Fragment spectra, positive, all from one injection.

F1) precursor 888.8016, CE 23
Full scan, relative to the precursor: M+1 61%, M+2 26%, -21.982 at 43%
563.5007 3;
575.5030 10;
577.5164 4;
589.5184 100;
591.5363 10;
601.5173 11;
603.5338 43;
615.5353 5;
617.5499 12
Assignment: triacylglycerol; TG 53:3; C56H102O6; [M+NH4]+. Only the total of carbons and double bonds is known. Eluted at 733 s.
Annotated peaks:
  m/z 575.5030 C37H67O4+
  m/z 589.5184 C38H69O4+
  m/z 591.5363 C38H71O4+
  m/z 601.5173 C39H69O4+
  m/z 603.5338 C39H71O4+
  m/z 615.5353 C40H71O4+
  m/z 617.5499 C40H73O4+

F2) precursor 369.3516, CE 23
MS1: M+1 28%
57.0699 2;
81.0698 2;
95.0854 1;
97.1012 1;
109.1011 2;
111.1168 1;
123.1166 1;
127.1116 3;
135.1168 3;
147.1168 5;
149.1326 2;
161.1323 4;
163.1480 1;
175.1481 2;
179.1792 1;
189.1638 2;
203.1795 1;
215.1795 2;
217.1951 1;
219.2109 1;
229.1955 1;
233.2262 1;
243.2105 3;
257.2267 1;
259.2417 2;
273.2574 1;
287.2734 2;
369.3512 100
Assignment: Composition C27H45+; not identified further. May be an in-source fragment. (p = 1.00). Eluted at 736 s.
Annotated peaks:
  m/z 57.0699 C4H9+
  m/z 81.0698 C6H9+
  m/z 95.0854 C7H11+
  m/z 97.1012 C7H13+
  m/z 109.1011 C8H13+
  m/z 111.1168 C8H15+
  m/z 123.1166 C9H15+
  m/z 135.1168 C10H15+
  m/z 147.1168 C11H15+
  m/z 149.1326 C11H17+
  m/z 161.1323 C12H17+
  m/z 163.1480 C12H19+
  m/z 175.1481 C13H19+
  m/z 179.1792 C13H23+
  m/z 189.1638 C14H21+
  m/z 203.1795 C15H23+
  m/z 215.1795 C16H23+
  m/z 217.1951 C16H25+
  m/z 219.2109 C16H27+
  m/z 229.1955 C17H25+
  m/z 233.2262 C17H29+
  m/z 243.2105 C18H27+
  m/z 257.2267 C19H29+
  m/z 259.2417 C19H31+
  m/z 273.2574 C20H33+
  m/z 287.2734 C21H35+
  m/z 369.3512 precursor

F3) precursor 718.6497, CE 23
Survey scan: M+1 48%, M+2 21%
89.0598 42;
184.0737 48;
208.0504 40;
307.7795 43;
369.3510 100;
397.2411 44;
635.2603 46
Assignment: Lipid: CE 22:4 (C49H80O2, [M+NH4]+). Double-bond position and branching are not determined. Eluted at 737 s.
Annotated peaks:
  m/z 369.3510 C27H45+

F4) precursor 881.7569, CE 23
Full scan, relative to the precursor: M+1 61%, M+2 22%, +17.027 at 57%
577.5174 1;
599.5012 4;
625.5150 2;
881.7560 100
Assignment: Ion C55H102NaO6+, likely [M+Na]+ of C55H102O6; structure open. Class: Glycerolipids. (p = 0.96). Eluted at 738 s.
Annotated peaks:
  m/z 599.5012 C37H68NaO4+
  m/z 625.5150 C39H70NaO4+
  m/z 881.7560 precursor

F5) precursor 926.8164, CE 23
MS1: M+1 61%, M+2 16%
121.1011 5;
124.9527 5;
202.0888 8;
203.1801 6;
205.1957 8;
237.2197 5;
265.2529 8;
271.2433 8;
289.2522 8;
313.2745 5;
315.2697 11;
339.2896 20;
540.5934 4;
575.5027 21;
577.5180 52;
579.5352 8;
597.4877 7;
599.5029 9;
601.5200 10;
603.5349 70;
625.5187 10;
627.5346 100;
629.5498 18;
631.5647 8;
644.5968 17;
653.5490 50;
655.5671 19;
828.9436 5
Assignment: triacylglycerol; TG 56:5; C59H104O6; [M+NH4]+. Eluted at 742 s.
Annotated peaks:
  m/z 121.1011 C9H13+
  m/z 203.1801 C15H23+
  m/z 205.1957 C15H25+
  m/z 265.2529 C18H33O+
  m/z 289.2522 C20H33O+
  m/z 313.2745 C19H37O3+
  m/z 339.2896 C21H39O3+
  m/z 575.5027 C37H67O4+
  m/z 577.5180 C37H69O4+
  m/z 579.5352 C37H71O4+
  m/z 597.4877 C39H65O4+
  m/z 599.5029 C39H67O4+
  m/z 601.5200 C39H69O4+
  m/z 603.5349 C39H71O4+
  m/z 625.5187 C41H69O4+
  m/z 627.5346 C41H71O4+
  m/z 629.5498 C41H73O4+
  m/z 631.5647 C41H75O4+
  m/z 644.5968 C42H78NO3+
  m/z 653.5490 C43H73O4+
  m/z 655.5671 C43H75O4+

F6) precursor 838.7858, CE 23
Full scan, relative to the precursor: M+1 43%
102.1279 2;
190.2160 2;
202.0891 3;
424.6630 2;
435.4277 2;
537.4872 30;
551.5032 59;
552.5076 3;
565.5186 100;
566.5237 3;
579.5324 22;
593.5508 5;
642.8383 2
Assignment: [M+NH4]+ of TG 49:0, C52H100O6 (rule-based lipid annotation). Sum composition; the individual chains are not resolved. Eluted at 744 s.
Annotated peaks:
  m/z 537.4872 C34H65O4+
  m/z 551.5032 C35H67O4+
  m/z 565.5186 C36H69O4+
  m/z 593.5508 C38H73O4+

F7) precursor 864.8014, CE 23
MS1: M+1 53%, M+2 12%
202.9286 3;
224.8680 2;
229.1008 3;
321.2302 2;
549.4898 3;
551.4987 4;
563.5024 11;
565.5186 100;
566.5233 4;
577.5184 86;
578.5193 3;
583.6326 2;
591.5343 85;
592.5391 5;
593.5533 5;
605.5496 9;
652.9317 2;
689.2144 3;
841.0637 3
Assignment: [M+NH4]+ of TG 51:1, C54H102O6 (rule-based lipid annotation). Only the total of carbons and double bonds is known. Eluted at 744 s.
Annotated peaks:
  m/z 563.5024 C36H67O4+
  m/z 565.5186 C36H69O4+
  m/z 577.5184 C37H69O4+
  m/z 591.5343 C38H71O4+
  m/z 605.5496 C39H73O4+

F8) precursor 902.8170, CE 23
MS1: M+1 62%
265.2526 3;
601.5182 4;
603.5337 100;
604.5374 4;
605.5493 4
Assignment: Level 3: TG 54:3 | C57H104O6 | [M+NH4]+. Only the total of carbons and double bonds is known. Eluted at 745 s.
Annotated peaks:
  m/z 603.5337 C39H71O4+

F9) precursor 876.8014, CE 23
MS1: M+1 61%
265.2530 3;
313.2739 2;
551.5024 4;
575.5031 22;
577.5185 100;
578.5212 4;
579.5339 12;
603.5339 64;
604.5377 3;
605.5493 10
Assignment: [M+NH4]+ of TG 52:2, C55H102O6 (rule-based lipid annotation). Eluted at 746 s.
Annotated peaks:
  m/z 575.5031 C37H67O4+
  m/z 577.5185 C37H69O4+
  m/z 579.5339 C37H71O4+
  m/z 603.5339 C39H71O4+
  m/z 605.5493 C39H73O4+

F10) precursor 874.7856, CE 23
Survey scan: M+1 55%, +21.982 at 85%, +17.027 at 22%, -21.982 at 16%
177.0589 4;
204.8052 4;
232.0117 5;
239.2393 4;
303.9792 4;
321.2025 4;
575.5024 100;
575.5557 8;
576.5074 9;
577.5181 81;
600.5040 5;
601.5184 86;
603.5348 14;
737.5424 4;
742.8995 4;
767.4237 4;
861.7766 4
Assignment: [M+NH4]+ of TG 52:3, C55H100O6 (rule-based lipid annotation). Eluted at 746 s.
Annotated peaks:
  m/z 575.5024 C37H67O4+
  m/z 577.5181 C37H69O4+
  m/z 601.5184 C39H69O4+
  m/z 603.5348 C39H71O4+

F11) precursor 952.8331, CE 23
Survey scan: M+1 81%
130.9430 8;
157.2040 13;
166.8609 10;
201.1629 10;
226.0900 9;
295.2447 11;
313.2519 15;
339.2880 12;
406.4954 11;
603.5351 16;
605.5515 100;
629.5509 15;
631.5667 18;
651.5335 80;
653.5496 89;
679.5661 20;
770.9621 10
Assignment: [M+NH4]+ of TG 58:6, C61H106O6 (rule-based lipid annotation). Only the total of carbons and double bonds is known. Eluted at 750 s.
Annotated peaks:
  m/z 201.1629 C15H21+
  m/z 313.2519 C22H33O+
  m/z 603.5351 C39H71O4+
  m/z 605.5515 C39H73O4+
  m/z 629.5509 C41H73O4+
  m/z 631.5667 C41H75O4+
  m/z 651.5335 C43H71O4+
  m/z 653.5496 C43H73O4+
  m/z 679.5661 C45H75O4+

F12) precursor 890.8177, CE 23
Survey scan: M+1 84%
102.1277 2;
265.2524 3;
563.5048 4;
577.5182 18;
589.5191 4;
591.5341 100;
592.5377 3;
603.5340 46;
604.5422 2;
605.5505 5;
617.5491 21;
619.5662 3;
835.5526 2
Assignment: triacylglycerol; TG 53:2; C56H104O6; [M+NH4]+. Sum composition; the individual chains are not resolved. Eluted at 750 s.
Annotated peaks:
  m/z 563.5048 C36H67O4+
  m/z 577.5182 C37H69O4+
  m/z 591.5341 C38H71O4+
  m/z 603.5340 C39H71O4+
  m/z 605.5505 C39H73O4+
  m/z 617.5491 C40H73O4+

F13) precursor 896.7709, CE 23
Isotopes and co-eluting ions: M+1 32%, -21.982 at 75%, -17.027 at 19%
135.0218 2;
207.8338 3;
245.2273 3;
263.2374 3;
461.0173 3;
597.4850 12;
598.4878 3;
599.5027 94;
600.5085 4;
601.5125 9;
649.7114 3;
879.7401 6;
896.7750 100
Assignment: [M+NH4]+ of TG 54:6, C57H98O6 (rule-based lipid annotation). Sum composition; the individual chains are not resolved. Eluted at 751 s.
Annotated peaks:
  m/z 599.5027 C39H67O4+
  m/z 896.7750 precursor

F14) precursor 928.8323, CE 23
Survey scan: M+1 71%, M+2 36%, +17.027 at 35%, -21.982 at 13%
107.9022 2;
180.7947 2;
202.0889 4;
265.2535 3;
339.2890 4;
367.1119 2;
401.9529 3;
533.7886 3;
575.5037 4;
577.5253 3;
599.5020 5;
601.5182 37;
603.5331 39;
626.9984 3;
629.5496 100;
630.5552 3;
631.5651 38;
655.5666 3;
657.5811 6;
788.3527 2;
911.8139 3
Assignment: triacylglycerol; TG 56:4; C59H106O6; [M+NH4]+. Sum composition; the individual chains are not resolved. Eluted at 752 s.
Annotated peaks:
  m/z 339.2890 C21H39O3+
  m/z 575.5037 C37H67O4+
  m/z 599.5020 C39H67O4+
  m/z 601.5182 C39H69O4+
  m/z 603.5331 C39H71O4+
  m/z 629.5496 C41H73O4+
  m/z 631.5651 C41H75O4+
  m/z 657.5811 C43H77O4+

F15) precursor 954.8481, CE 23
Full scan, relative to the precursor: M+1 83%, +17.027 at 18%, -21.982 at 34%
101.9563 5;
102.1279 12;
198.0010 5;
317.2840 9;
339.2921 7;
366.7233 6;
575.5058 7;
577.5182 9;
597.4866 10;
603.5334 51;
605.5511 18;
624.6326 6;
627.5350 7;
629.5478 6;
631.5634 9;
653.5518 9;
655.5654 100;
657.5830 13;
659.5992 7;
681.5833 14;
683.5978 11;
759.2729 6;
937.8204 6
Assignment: Composition C61H112NO6+; not identified further. Class: Glycerolipids. (p = 0.99). Eluted at 763 s.
Annotated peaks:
  m/z 317.2840 C22H37O+
  m/z 577.5182 C37H69O4+
  m/z 597.4866 C39H65O4+
  m/z 603.5334 C39H71O4+
  m/z 605.5511 C39H73O4+
  m/z 627.5350 C41H71O4+
  m/z 653.5518 C43H73O4+
  m/z 655.5654 C43H75O4+
  m/z 657.5830 C43H77O4+
  m/z 681.5833 C45H77O4+
  m/z 683.5978 C45H79O4+
  m/z 937.8204 C61H109O6+

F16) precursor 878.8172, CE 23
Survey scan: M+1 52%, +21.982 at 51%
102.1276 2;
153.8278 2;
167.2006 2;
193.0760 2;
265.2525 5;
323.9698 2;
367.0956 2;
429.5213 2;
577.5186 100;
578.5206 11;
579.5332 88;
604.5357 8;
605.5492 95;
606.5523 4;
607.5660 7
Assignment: Level 3: TG 52:1 | C55H104O6 | [M+NH4]+. Only the total of carbons and double bonds is known. Eluted at 767 s.
Annotated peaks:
  m/z 265.2525 C18H33O+
  m/z 577.5186 C37H69O4+
  m/z 579.5332 C37H71O4+
  m/z 605.5492 C39H73O4+
  m/z 607.5660 C39H75O4+

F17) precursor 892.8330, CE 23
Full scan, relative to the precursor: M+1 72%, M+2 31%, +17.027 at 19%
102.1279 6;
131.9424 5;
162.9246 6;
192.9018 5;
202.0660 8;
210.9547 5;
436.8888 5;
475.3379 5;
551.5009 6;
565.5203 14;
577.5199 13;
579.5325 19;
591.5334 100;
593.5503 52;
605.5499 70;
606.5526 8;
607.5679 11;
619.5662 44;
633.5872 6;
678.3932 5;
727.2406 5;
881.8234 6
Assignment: Level 3: TG 53:1 | C56H106O6 | [M+NH4]+. Sum composition; the individual chains are not resolved. Eluted at 772 s.
Annotated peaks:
  m/z 102.1279 C6H16N+
  m/z 565.5203 C36H69O4+
  m/z 577.5199 C37H69O4+
  m/z 591.5334 C38H71O4+
  m/z 593.5503 C38H73O4+
  m/z 605.5499 C39H73O4+
  m/z 619.5662 C40H75O4+

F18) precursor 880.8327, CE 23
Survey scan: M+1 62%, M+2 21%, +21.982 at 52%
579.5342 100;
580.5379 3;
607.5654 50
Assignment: Level 3: TG 52:0 | C55H106O6 | [M+NH4]+. Only the total of carbons and double bonds is known. Eluted at 779 s.
Annotated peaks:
  m/z 579.5342 C37H71O4+
  m/z 607.5654 C39H75O4+

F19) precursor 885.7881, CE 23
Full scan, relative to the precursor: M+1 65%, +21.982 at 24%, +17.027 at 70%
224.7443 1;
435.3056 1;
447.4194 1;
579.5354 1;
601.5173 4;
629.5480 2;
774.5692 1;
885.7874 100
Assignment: Best ion formula, uncertain: C55H106NaO6+. Eluted at 780 s.
Annotated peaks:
  m/z 447.4194 C30H55O2+
  m/z 579.5354 C37H71O4+
  m/z 601.5173 C37H70NaO4+
  m/z 629.5480 C39H74NaO4+
  m/z 885.7874 precursor

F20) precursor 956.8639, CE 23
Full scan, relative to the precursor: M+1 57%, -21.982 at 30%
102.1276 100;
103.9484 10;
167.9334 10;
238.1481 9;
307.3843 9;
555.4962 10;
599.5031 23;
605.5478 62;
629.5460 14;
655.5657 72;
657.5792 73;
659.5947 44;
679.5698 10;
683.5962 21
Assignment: Composition C61H114NO6+; not identified further. Class: Glycerolipids. (p = 0.99). Eluted at 785 s.
Annotated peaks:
  m/z 599.5031 C39H67O4+
  m/z 655.5657 C43H75O4+
  m/z 683.5962 C45H79O4+

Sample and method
Species: Homo sapiens
Acquired on: Thermo Orbitrap Exploris 240
This injection: strain: HFF-hTERT fibroblasts; treatment: mock infection; time: 48 hours post infection; material: cultured fibroblast cells; chromatography: Reversed phase; Phenomenex Kinetex C18 (100 x 2.1mm,2.6um); infection status: Uninfected
Title: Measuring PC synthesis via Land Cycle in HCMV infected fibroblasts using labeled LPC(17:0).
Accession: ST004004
